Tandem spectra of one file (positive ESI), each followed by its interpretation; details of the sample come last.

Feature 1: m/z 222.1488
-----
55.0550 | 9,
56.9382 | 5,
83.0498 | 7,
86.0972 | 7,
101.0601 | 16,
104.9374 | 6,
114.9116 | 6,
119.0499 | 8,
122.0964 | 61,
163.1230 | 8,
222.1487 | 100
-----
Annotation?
Composition C13H20NO2+; not identified further. (p = 1.00). Retention 1.1 min.
Structure candidates for C13H20NO2 [M]+, most likely first: Cc1cc(C)[n+](CCCCC(=O)O)c(C)c1 (in silico), p=0.14; none of these, p=0.86

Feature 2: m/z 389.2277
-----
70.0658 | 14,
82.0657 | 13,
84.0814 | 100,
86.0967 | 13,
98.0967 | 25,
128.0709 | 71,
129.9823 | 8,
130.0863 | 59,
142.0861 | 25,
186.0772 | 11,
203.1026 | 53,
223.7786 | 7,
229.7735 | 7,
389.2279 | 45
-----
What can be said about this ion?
Fragments: 128.0709 C6H10NO2+, 84.0814 C5H10N+. Likely formula C18H32N2O7 ([M+H]+, ion C18H33N2O7+). Likely class: Carboxylic acids and derivatives. (p = 0.94). Retention 1.7 min.

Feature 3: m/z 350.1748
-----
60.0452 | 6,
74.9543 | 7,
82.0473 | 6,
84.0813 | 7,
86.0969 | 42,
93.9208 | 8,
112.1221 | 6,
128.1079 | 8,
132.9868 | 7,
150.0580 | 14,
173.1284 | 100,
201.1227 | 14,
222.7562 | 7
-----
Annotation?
Likely formula C14H27N3O5S ([M+H]+, ion C14H28N3O5S+). Likely class: Carboxylic acids and derivatives. (p = 0.97). Retention 1.9 min.
Structure candidates for C14H27N3O5S [M+H]+, most likely first: Ser-Ile-Met, CCC(C)C(NC(=O)C(N)CO)C(=O)NC(CCSC)C(=O)O, p=0.11; Ser-Leu-Met, CSCCC(NC(=O)C(CC(C)C)NC(=O)C(N)CO)C(=O)O, p=0.06; none of these, p=0.83

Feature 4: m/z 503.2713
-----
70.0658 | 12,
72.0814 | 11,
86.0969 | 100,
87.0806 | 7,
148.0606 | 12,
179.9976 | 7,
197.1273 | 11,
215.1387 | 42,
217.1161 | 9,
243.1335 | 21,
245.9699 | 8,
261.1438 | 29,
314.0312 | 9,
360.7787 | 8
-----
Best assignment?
Peaks explained: 261.1438 C11H21N2O5+, 243.1335 C11H19N2O4+, 215.1387 C10H19N2O3+, 148.0606 C5H10NO4+, 86.0969 C5H12N+, 70.0658 C4H8N+. Likely formula C22H38N4O9 ([M+H]+, ion C22H39N4O9+). (p = 0.96). Retention 2.2 min.

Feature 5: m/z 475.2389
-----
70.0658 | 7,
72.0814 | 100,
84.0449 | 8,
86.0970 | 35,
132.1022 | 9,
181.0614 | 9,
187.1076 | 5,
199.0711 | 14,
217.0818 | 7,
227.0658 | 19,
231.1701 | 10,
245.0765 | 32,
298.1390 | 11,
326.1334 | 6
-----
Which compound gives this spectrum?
Main product ions: 245.0765 C9H13N2O6+, 86.0970 C5H12N+, 72.0814 C4H10N+. Likely formula C20H34N4O9 ([M+H]+, ion C20H35N4O9+). (p = 0.98). Retention 2.4 min.

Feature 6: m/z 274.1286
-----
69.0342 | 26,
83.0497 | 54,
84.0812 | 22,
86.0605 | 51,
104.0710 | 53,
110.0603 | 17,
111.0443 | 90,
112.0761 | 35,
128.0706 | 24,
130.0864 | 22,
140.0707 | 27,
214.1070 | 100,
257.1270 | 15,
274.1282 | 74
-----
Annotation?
Fragments: 214.1070 C10H16NO4+, 112.0761 C6H10NO+, 111.0443 C6H7O2+, 104.0710 C4H10NO2+, 86.0605 C4H8NO+, 83.0497 C5H7O+. Composition C12H20NO6+; not identified further. (p = 0.99). Retention 2.5 min.

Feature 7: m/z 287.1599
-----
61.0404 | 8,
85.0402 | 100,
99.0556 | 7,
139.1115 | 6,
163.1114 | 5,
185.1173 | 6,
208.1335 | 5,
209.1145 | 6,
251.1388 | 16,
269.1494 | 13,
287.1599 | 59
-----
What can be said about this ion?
Main product ions: 269.1494 C13H21N2O4+, 251.1388 C13H19N2O3+, 85.0402 C3H5N2O+. Ion formula probably C13H23N2O5+. (p = 0.72). Retention 2.5 min.

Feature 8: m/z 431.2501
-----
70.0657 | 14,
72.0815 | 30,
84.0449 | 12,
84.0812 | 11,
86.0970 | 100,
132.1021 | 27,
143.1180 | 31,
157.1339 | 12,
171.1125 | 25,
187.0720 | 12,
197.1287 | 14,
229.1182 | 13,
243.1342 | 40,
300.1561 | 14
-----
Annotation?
Main product ions: 243.1342 C11H19N2O4+, 86.0970 C5H12N+. Likely formula C19H34N4O7 ([M+H]+, ion C19H35N4O7+). Likely class: Polypeptides. (p = 0.99). Retention 2.6 min.

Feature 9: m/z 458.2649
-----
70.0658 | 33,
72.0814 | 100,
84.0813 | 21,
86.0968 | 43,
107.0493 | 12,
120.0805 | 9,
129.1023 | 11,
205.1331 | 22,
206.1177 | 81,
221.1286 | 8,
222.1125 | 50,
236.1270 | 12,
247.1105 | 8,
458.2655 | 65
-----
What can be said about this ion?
Peaks explained: 222.1125 C12H16NO3+, 206.1177 C12H16NO2+, 72.0814 C4H10N+. Likely formula C25H35N3O5 ([M+H]+, ion C25H36N3O5+). (p = 0.92). Retention 2.6 min.

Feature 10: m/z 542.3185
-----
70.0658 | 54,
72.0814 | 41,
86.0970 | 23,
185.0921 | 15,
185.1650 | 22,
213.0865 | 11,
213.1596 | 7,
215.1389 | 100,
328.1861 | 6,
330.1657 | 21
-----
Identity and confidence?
Assigned ions: 215.1389 C10H19N2O3+, 72.0814 C4H10N+, 70.0658 C4H8N+. Likely formula C25H43N5O8 ([M+H]+, ion C25H44N5O8+). Likely class: Polypeptides. (p = 0.98). Retention 2.7 min.
Structure candidates for C25H43N5O8 [M+H]+, most likely first: CCC(C)C(NC(=O)C(N)C(C)C)C(=O)NC(CC(=O)O)C(=O)N1CCCC1C(=O)NC(C(=O)O)C(C)C (in silico), p=0.06; CC(C)CC(NC(=O)C(N)C(C)C)C(=O)NC(CC(=O)O)C(=O)N1CCCC1C(=O)NC(C(=O)O)C(C)C (in silico), p=0.04; none of these, p=0.90

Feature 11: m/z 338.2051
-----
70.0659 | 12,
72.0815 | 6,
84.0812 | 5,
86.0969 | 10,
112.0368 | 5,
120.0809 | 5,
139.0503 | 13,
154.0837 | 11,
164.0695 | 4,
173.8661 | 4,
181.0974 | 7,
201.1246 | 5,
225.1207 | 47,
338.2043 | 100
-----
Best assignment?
Peaks explained: 225.1207 C9H18N2NaO3+, 139.0503 C6H7N2O2+, 70.0659 C4H8N+. Likely formula C15H29N3O4 ([M+Na]+, ion C15H29N3NaO4+). (p = 0.93). Retention 2.8 min.

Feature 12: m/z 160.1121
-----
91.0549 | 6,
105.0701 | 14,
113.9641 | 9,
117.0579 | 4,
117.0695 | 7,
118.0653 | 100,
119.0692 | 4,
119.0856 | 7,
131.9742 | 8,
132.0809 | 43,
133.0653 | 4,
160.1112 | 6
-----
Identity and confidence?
Fragments: 132.0809 C9H10N+, 119.0856 C9H11+, 118.0653 C8H8N+, 105.0701 C8H9+. Composition C11H14N+; not identified further. (p = 0.98). Retention 2.8 min.

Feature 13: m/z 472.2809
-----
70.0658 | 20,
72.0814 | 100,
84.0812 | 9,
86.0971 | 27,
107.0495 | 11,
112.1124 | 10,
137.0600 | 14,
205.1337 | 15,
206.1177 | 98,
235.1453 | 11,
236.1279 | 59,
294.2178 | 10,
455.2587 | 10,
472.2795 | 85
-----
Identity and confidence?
Main product ions: 236.1279 C13H18NO3+, 206.1177 C12H16NO2+, 72.0814 C4H10N+. Likely formula C26H37N3O5 ([M+H]+, ion C26H38N3O5+). Likely class: Phenols. (p = 0.93). Retention 2.9 min.
Structure candidates for C26H37N3O5 [M+H]+, most likely first: COc1cc(CCC(=O)NCCCN(CCCCN)C(=O)CCc2ccc(O)cc2)ccc1O (in silico), p=0.12; COc1cc(CCC(=O)N(CCCCN)CCCNC(=O)CCc2ccc(O)cc2)ccc1O (in silico), p=0.05; none of these, p=0.83

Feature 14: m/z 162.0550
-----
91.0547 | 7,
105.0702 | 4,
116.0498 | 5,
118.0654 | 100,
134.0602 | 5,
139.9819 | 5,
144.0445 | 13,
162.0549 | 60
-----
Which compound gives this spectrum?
[M+H]+, C9H7NO2, c1cccc2c(C(=O)O)c[nH]c12, Indole-3-carboxylic acid [level 2]. Compound class: Organoheterocyclic compounds / Indoles and derivatives. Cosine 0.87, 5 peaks. Retention 3.0 min.

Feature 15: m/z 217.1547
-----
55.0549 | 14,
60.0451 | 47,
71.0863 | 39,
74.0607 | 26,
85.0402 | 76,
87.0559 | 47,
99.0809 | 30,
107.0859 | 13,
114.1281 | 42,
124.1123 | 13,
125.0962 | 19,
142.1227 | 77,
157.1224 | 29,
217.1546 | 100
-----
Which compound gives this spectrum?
Fragments: 142.1227 C8H16NO+, 85.0402 C3H5N2O+. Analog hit: prima-1 | O=C1C2CCN(CC2)C1(CO)CO | [M+NH4]+ | delta +14.0157 | +CH2. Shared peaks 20, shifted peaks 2. Likely C10H17NO3, observed as [M+NH4]+. Probably one more CH2 (methylated form or homolog); the site is not known. The scaffold is a hypothesis. Retention 3.0 min.

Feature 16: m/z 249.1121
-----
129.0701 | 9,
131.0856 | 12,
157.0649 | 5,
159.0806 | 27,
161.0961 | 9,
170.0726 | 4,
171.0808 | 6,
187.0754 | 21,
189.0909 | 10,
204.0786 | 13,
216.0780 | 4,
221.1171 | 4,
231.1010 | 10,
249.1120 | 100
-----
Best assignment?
Peaks explained: 231.1010 C14H15O3+, 189.0909 C12H13O2+, 187.0754 C12H11O2+, 161.0961 C11H13O+, 159.0806 C11H11O+, 131.0856 C10H11+. Composition C14H17O4+; not identified further. (p = 1.00). Retention 3.0 min.

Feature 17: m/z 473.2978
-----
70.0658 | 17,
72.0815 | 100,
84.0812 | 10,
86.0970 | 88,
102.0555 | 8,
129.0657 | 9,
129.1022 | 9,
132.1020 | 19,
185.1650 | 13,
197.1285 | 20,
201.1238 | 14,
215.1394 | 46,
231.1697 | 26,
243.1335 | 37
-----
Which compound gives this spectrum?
Main product ions: 86.0970 C5H12N+, 72.0815 C4H10N+. Likely formula C22H40N4O7 ([M+H]+, ion C22H41N4O7+). (p = 0.98). Retention 3.1 min.

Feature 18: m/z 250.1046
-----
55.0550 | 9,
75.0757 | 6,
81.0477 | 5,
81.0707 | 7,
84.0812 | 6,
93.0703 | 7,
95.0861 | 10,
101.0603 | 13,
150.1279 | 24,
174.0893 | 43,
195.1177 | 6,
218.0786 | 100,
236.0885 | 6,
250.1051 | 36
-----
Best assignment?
Fragments: 218.0786 C10H13NNaO3+, 174.0893 C9H13NNaO+, 101.0603 C5H9O2+, 95.0861 C7H11+, 93.0703 C7H9+, 55.0550 C4H7+. Likely formula C11H17NO4 ([M+Na]+, ion C11H17NNaO4+). (p = 0.95). Retention 3.1 min.

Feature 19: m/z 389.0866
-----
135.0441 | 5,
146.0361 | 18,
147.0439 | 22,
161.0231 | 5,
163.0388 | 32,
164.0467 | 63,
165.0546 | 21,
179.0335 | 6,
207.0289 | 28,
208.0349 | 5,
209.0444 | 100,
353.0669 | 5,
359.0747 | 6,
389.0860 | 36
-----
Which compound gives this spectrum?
Peaks explained: 209.0444 C10H9O5+, 163.0388 C9H7O3+. Likely formula C19H16O9 ([M+H]+, ion C19H17O9+). Likely class: Coumarinolignans. (p = 0.98). Retention 3.2 min.

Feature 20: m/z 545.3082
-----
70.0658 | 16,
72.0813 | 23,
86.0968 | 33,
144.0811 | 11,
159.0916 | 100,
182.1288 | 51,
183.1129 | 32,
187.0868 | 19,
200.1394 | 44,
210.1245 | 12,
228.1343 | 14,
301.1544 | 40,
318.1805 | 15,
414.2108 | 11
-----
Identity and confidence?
Fragment formulas: 301.1544 C17H21N2O3+, 200.1394 C9H18N3O2+, 182.1288 C9H16N3O+, 159.0916 C10H11N2+. Likely formula C27H40N6O6 ([M+H]+, ion C27H41N6O6+). Likely class: Polypeptides. (p = 0.99). Retention 3.4 min.

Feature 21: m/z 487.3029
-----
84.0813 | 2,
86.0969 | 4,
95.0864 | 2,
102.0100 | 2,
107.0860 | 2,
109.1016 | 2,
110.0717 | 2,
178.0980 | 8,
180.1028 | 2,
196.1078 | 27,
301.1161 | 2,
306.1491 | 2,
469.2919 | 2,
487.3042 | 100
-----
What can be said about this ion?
Fragment formulas: 196.1078 C9H14N3O2+, 178.0980 C9H12N3O+, 86.0969 C5H12N+. Composition C25H39N6O4+; not identified further. (p = 0.92). Retention 3.7 min.

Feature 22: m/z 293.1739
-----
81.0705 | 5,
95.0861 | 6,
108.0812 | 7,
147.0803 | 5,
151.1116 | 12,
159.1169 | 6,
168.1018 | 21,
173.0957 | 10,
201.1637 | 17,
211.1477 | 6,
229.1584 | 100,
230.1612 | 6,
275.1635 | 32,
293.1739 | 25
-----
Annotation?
Assigned ions: 275.1635 C17H23O3+, 229.1584 C16H21O+, 201.1637 C15H21+. Ion formula probably C17H25O4+. (p = 0.80). Retention 3.7 min.

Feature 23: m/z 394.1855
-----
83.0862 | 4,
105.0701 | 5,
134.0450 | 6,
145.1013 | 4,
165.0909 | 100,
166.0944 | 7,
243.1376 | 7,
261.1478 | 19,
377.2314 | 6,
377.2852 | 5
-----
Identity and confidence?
Peaks explained: 261.1478 C16H21O3+, 243.1376 C16H19O2+, 165.0909 C10H13O2+. Composition C20H28NO7+; not identified further. Likely class: Carboxylic acids and derivatives. (p = 0.99). Retention 3.9 min.

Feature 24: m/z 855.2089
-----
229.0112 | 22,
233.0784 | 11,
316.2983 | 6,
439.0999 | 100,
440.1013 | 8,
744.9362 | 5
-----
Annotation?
Peaks explained: 439.0999 C21H20NaO9+, 233.0784 C11H14NaO4+, 229.0112 C10H6NaO5+. Composition C42H40NaO18+; not identified further. (p = 0.98). Retention 3.9 min.

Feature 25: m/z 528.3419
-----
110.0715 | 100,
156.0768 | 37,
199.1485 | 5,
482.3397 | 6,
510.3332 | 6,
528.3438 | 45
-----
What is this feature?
Fragments: 156.0768 C6H10N3O2+, 110.0715 C5H8N3+. Composition C30H46N3O5+; not identified further. (p = 1.00). Retention 4.0 min.

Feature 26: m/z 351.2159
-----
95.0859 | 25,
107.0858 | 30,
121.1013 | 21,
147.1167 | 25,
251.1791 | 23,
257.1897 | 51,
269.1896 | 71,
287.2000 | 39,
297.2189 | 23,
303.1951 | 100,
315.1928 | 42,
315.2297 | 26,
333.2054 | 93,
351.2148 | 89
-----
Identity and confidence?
Composition C20H31O5+; not identified further. Likely class: Prenol lipids. (p = 1.00). Retention 4.0 min.

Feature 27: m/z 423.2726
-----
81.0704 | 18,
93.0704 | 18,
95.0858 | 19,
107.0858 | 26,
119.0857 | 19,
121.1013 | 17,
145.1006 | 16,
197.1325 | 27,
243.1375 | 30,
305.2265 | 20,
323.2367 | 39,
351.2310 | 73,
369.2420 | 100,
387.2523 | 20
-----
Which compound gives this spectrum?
Main product ions: 369.2420 C24H33O3+, 351.2310 C24H31O2+. Level 3: related to the [M+H]+ ion of 3-alpha-7-beta-12-keto, CC(CCC(=O)O)C1CCC2C3C(O)CC4CC(O)CCC4(C)C3CC(=O)C12C, with +O (+15.9949 Da). 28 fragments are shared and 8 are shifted. That gives C24H38O6 ([M+H]+). Probably an extra oxygen (hydroxylated or oxidized form); the site is not known. The scaffold is a hypothesis. Retention 4.0 min.

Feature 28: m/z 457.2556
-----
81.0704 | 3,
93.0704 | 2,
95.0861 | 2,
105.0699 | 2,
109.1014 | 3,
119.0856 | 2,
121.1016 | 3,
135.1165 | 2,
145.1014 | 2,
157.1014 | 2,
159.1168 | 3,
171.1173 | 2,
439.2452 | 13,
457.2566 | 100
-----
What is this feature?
Likely formula C25H38O6 ([M+Na]+, ion C25H38NaO6+). Likely class: Prenol lipids. (p = 0.94). Retention 4.2 min.

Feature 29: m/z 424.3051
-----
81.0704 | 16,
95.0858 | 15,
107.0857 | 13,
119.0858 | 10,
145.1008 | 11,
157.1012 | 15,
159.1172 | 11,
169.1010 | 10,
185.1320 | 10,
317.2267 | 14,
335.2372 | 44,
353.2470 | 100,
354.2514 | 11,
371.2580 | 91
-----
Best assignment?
Fragments: 371.2580 C24H35O3+, 353.2470 C24H33O2+. Level 3: C24H38O5 | [M+NH4]+ | 3-Dehydrocholic acid or isomer | CC(CCC(=O)O)C1CCC2C3C(O)CC4CC(=O)CCC4(C)C3CC(O)C12C. Belongs to Lipids and lipid-like molecules > Steroids and steroid derivatives. Retention 4.3 min.

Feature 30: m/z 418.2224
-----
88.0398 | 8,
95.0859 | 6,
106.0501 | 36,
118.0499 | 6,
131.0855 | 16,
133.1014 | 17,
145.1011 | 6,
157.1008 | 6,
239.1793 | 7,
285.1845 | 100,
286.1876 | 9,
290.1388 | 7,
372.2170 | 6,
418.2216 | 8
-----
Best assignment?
Main product ions: 285.1845 C19H25O2+, 106.0501 C3H8NO3+. Composition C23H32NO6+; not identified further. Likely class: Prenol lipids. (p = 0.98). Retention 4.4 min.

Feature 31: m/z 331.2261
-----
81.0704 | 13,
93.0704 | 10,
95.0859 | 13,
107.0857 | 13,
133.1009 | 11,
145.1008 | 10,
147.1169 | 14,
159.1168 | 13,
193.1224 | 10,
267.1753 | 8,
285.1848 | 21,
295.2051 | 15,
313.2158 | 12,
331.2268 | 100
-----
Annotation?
Assigned ions: 295.2051 C21H27O+, 159.1168 C12H15+, 147.1169 C11H15+, 107.0857 C8H11+, 95.0859 C7H11+, 81.0704 C6H9+. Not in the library, but it fragments like 9-acetyl-17-hydroxy-10,14-dimethyl-20-oxahexacyclo[11.9.0.0<2,10>.0<4,9>.0<14, 19>.0<19,21>]docosane (CC(=O)C12CCCCC1CC1C3CC4OC45CC(O)CCC5(C)C3CCC12C) offset by -56.0626 = -C4H8. (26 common, 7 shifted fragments) Formula C21H30O3, [M+H]+. Treat the relationship as a lead only. Retention 4.5 min.

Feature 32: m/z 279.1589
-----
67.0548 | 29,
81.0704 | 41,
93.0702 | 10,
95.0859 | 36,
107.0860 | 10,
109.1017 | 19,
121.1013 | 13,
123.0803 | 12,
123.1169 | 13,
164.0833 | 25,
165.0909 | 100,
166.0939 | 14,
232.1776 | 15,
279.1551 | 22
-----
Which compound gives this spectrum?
Likely formula C16H22O4 ([M+H]+, ion C16H23O4+). (p = 0.96). Retention 4.6 min.
Structure candidates for C16H22O4 [M+H]+, most likely first: alpha-Cehc, Cc1c(C)c2c(c(C)c1O)CCC(C)(CCC(=O)O)O2, p=0.14; alpha-tocopheronolactone, Cc1c(C)c(O)c(CCC2(C)CCC(=O)O2)c(C)c1O, p=0.10; CC(=O)OCC1(C)CCc2c(C)c(O)c(C)c(C)c2O1, p=0.04; none of these, p=0.72

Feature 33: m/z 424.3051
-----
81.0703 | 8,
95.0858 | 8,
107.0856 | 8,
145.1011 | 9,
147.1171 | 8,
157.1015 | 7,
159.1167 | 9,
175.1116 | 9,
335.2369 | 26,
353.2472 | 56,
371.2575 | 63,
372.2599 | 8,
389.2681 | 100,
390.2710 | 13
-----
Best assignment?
Assigned ions: 389.2681 C24H37O4+, 371.2575 C24H35O3+. Composition C24H42NO5+; not identified further. Likely class: Steroids and steroid derivatives. (p = 1.00). Retention 4.9 min.

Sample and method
Sample origin: Rattus norvegicus
Instrument: Q Exactive
Sample: extract: methanol-water methanol-water (1:1); method: C18 reverse phase, positive mode, Q Exactive; latitude and longitude as deposited: 42.06 N, 87.67 W; time: time point 2; material: feces; treatment: prebiotic diet (GOS and polydextrose); strain: Sprague Dawley
Title: ONR Primary - Stool and Plasma
Tags: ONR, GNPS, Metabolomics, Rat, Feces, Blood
